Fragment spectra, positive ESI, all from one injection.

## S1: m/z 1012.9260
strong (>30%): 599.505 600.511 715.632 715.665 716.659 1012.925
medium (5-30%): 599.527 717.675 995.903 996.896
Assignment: Ion formula C65H122NO6+; adduct and structure open. Class: Glycerolipids. (p = 0.99). It comes off at 660 s. Collision energy 20.
Peaks: m/z 599.505 C39H67O4+; m/z 600.511 C39H68O4+•; m/z 715.665 C47H87O4+; m/z 716.659 C46H86NO4+; m/z 717.675 C47H89O4+; m/z 995.903 C65H119O6+ (NH3 lost); m/z 996.896 C64H118NO6+ (CH4 lost); m/z 1012.925 C65H122NO6+ (precursor)

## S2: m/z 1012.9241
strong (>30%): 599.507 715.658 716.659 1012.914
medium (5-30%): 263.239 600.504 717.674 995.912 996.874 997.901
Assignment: Formula only (level 4): ion C65H122NO6+; adduct uncertain. It comes off at 660 s. Collision energy 20.
Peaks: m/z 599.507 C39H67O4+; m/z 715.658 C47H87O4+; m/z 716.659 C46H86NO4+; m/z 717.674 C47H89O4+

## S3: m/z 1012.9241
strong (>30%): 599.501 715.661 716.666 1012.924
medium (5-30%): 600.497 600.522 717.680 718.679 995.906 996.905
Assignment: triacylglycerol; TG 62:4; C65H118O6; [M+NH4]+. Only the total of carbons and double bonds is known. It comes off at 660 s. Collision energy 20.
Peaks: m/z 599.501 C39H67O4+; m/z 600.497 C38H66NO4+; m/z 600.522 C35H70NO6+; m/z 715.661 C47H87O4+; m/z 716.666 C47H88O4+•; m/z 717.680 C47H89O4+; m/z 995.906 C65H119O6+ (NH3 lost); m/z 996.905 C65H120O6+•; m/z 1012.924 C65H122NO6+ (precursor)

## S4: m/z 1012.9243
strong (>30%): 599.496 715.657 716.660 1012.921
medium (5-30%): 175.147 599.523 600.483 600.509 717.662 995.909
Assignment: Ion formula C65H122NO6+; adduct and structure open. Class: Glycerolipids. (p = 1.00). It comes off at 661 s. Collision energy 20.
Peaks: m/z 175.147 C13H19+; m/z 599.523 C36H71O6+; m/z 600.509 C39H68O4+•; m/z 715.657 C47H87O4+; m/z 716.660 C46H86NO4+; m/z 1012.921 C65H122NO6+ (precursor)

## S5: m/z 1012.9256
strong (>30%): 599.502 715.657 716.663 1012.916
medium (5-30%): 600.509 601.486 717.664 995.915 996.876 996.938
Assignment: [M+NH4]+ of TG 62:4, C65H118O6 (rule-based lipid annotation). It comes off at 661 s. Collision energy 20.
Peaks: m/z 599.502 C39H67O4+; m/z 600.509 C39H68O4+•; m/z 601.486 C38H65O5+; m/z 715.657 C47H87O4+; m/z 716.663 C47H88O4+•; m/z 1012.916 C65H122NO6+ (precursor)

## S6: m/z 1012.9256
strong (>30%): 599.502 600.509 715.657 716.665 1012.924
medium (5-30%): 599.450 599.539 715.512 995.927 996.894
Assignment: Level 3: TG 62:4 | C65H118O6 | [M+NH4]+. It comes off at 661 s. Collision energy 20.
Peaks: m/z 599.502 C39H67O4+; m/z 599.539 C40H71O3+; m/z 715.657 C47H87O4+; m/z 716.665 C47H88O4+•; m/z 996.894 C64H118NO6+ (CH4 lost); m/z 1012.924 C65H122NO6+ (precursor)

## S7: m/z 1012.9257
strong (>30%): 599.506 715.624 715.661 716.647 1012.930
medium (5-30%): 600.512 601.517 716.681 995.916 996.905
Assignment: triacylglycerol; TG 62:4; C65H118O6; [M+NH4]+. It comes off at 662 s. Collision energy 20.
Peaks: m/z 599.506 C39H67O4+; m/z 715.624 C46H83O5+; m/z 715.661 C47H87O4+; m/z 716.681 C43H90NO6+; m/z 996.905 C65H120O6+•; m/z 1012.930 C65H122NO6+ (precursor)

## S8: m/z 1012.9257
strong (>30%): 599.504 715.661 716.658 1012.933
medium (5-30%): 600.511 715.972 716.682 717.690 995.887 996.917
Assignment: Ion formula C65H122NO6+; adduct and structure open. Class: Glycerolipids. (p = 0.99). It comes off at 662 s. Collision energy 20.
Peaks: m/z 599.504 C39H67O4+; m/z 600.511 C39H68O4+•; m/z 715.661 C47H87O4+; m/z 716.658 C46H86NO4+; m/z 1012.933 C65H122NO6+ (precursor)

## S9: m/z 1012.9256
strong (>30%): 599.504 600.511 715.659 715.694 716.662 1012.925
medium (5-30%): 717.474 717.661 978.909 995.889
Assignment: Lipid: TG 62:4 (C65H118O6, [M+NH4]+). It comes off at 662 s. Collision energy 20.
Peaks: m/z 599.504 C39H67O4+; m/z 600.511 C39H68O4+•; m/z 715.659 C47H87O4+; m/z 715.694 C48H91O3+; m/z 717.661 C46H87NO4+•; m/z 1012.925 C65H122NO6+ (precursor)

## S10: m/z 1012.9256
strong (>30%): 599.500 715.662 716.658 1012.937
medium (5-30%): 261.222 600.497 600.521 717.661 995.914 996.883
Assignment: Ion formula C65H122NO6+; adduct and structure open. Class: Glycerolipids. (p = 0.99). It comes off at 662 s. Collision energy 20.
Peaks: m/z 261.222 C18H29O+; m/z 599.500 C39H67O4+; m/z 600.497 C38H66NO4+; m/z 600.521 C35H70NO6+; m/z 715.662 C47H87O4+; m/z 716.658 C46H86NO4+; m/z 1012.937 C65H122NO6+ (precursor)

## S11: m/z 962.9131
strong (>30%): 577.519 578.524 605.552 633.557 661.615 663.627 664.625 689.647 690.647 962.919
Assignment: Ion formula C61H120NO6+; adduct and structure open. Class: Glycerolipids. (p = 1.00). It comes off at 667 s. Collision energy 20.
Peaks: m/z 577.519 C37H69O4+; m/z 605.552 C39H73O4+; m/z 661.615 C43H81O4+; m/z 663.627 C43H83O4+; m/z 664.625 C42H82NO4+; m/z 689.647 C45H85O4+; m/z 962.919 C61H120NO6+ (precursor)

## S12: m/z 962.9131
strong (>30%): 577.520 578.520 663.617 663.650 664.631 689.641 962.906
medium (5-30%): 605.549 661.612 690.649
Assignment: Ion formula C61H120NO6+; adduct and structure open. Class: Glycerolipids. (p = 1.00). It comes off at 667 s. Collision energy 20.
Peaks: m/z 577.520 C37H69O4+; m/z 605.549 C39H73O4+; m/z 661.612 C43H81O4+; m/z 689.641 C45H85O4+; m/z 962.906 C61H120NO6+ (precursor)

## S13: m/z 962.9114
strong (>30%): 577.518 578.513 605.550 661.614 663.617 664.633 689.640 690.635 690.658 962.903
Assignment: Formula only (level 4): ion C61H120NO6+; adduct uncertain. It comes off at 668 s. Collision energy 20.
Peaks: m/z 577.518 C37H69O4+; m/z 578.513 C36H68NO4+; m/z 605.550 C39H73O4+; m/z 661.614 C43H81O4+; m/z 689.640 C45H85O4+; m/z 962.903 C61H120NO6+ (precursor)

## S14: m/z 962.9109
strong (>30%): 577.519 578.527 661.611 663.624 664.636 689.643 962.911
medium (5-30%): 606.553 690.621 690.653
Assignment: triacylglycerol; TG 58:1; C61H116O6; [M+NH4]+. It comes off at 668 s. Collision energy 20.
Peaks: m/z 577.519 C37H69O4+; m/z 661.611 C43H81O4+; m/z 689.643 C45H85O4+; m/z 962.911 C61H120NO6+ (precursor)

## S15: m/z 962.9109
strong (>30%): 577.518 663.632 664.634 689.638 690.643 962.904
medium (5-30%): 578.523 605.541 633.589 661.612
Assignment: Ion formula C61H120NO6+; adduct and structure open. (p = 1.00). It comes off at 669 s. Collision energy 20.
Peaks: m/z 577.518 C37H69O4+; m/z 605.541 C38H71NO4+•; m/z 661.612 C43H81O4+; m/z 663.632 C43H83O4+; m/z 962.904 C61H120NO6+ (precursor)

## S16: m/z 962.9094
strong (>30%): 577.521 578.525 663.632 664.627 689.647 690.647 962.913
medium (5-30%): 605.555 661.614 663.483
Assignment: Ion formula C61H120NO6+; adduct and structure open. Class: Glycerolipids. (p = 1.00). It comes off at 670 s. Collision energy 20.
Peaks: m/z 577.521 C37H69O4+; m/z 661.614 C43H81O4+; m/z 663.632 C43H83O4+; m/z 664.627 C42H82NO4+; m/z 689.647 C45H85O4+; m/z 962.913 C61H120NO6+ (precursor)

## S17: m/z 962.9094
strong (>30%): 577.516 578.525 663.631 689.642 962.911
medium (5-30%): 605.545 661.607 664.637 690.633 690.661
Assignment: Lipid: TG 58:1 (C61H116O6, [M+NH4]+). It comes off at 670 s. Collision energy 20.
Peaks: m/z 577.516 C37H69O4+; m/z 663.631 C43H83O4+; m/z 689.642 C45H85O4+; m/z 962.911 C61H120NO6+ (precursor)

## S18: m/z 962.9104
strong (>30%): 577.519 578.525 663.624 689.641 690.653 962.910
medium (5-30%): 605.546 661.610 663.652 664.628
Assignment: Ion formula C61H120NO6+; adduct and structure open. (p = 1.00). It comes off at 670 s. Collision energy 20.
Peaks: m/z 577.519 C37H69O4+; m/z 661.610 C43H81O4+; m/z 663.624 C43H83O4+; m/z 689.641 C45H85O4+; m/z 962.910 C61H120NO6+ (precursor)

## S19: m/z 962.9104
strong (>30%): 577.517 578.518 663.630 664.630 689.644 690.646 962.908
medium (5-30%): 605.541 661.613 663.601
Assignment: Ion formula C61H120NO6+; adduct and structure open. Class: Glycerolipids. (p = 1.00). It comes off at 671 s. Collision energy 20.
Peaks: m/z 577.517 C37H69O4+; m/z 605.541 C38H71NO4+•; m/z 661.613 C43H81O4+; m/z 663.630 C43H83O4+; m/z 689.644 C45H85O4+; m/z 962.908 C61H120NO6+ (precursor)

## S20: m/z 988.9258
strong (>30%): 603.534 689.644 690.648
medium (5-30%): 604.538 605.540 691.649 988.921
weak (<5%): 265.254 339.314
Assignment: Level 3: TG 60:2 | C63H118O6 | [M+NH4]+. It comes off at 672 s. Collision energy 20.
Peaks: m/z 265.254 C18H33O+; m/z 603.534 C39H71O4+; m/z 689.644 C45H85O4+; m/z 988.921 C63H122NO6+ (precursor)

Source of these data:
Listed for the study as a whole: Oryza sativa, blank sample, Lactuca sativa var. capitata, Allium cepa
Acquired on: Waters Xevo G2 Q-Tof
Run details: organism: Zea mays subsp. Mays; tissue: seed
Data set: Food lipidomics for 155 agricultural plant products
